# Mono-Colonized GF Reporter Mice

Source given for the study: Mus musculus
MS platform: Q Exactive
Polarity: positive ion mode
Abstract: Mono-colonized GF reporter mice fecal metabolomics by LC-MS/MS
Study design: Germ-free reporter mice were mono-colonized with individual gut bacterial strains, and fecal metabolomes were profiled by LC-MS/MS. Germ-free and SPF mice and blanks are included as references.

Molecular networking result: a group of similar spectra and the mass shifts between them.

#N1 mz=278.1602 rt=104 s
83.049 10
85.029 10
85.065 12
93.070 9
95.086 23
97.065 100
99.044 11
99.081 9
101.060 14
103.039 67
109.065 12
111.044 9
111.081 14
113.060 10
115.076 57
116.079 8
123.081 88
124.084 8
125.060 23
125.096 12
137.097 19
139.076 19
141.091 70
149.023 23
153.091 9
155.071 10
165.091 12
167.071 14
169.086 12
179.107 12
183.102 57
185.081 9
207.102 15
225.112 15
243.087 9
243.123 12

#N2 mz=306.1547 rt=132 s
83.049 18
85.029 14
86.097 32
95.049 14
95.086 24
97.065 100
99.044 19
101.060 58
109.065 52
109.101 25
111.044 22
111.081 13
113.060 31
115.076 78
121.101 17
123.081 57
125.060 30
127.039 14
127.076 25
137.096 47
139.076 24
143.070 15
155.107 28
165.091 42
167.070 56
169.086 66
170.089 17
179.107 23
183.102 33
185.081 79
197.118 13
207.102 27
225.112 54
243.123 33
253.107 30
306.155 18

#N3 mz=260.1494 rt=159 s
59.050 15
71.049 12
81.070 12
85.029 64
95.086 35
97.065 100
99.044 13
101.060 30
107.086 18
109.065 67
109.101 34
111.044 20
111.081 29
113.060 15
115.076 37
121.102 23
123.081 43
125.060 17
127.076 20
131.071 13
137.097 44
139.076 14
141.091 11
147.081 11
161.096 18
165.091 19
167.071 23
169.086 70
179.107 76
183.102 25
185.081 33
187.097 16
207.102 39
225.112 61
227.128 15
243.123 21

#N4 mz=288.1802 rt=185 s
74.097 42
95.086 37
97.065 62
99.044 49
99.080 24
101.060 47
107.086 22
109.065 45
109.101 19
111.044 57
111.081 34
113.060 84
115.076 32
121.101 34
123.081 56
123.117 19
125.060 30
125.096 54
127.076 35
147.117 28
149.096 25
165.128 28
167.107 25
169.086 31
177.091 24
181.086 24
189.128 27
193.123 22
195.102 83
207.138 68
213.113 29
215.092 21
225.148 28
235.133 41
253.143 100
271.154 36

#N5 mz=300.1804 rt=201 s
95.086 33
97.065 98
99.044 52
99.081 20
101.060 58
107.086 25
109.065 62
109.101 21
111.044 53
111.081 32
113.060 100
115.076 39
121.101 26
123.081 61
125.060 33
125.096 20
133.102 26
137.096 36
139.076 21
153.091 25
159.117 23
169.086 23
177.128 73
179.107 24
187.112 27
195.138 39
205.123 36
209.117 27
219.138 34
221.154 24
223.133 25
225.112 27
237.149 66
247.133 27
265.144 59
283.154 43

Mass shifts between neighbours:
N4 = N3 +C2H4 (28.031)
N2 = N3 +CH2O2 (46.005)
N5 = N3 +C3H4 (40.031)
N1 = N3 +H2O (18.011)

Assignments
N3: acylcarnitine; CAR 5:1;O; C12H21NO5; [M+H]+.
N4: Composition C14H26NO5+; not identified further.
N2: Main product ions: 185.081 C9H13O4+, 115.076 C6H11O2+, 97.065 C6H9O+. Composition C13H24NO7+; not identified further.
N5: Composition C15H26NO5+; not identified further.
N1: Composition C12H24NO6+; not identified further.
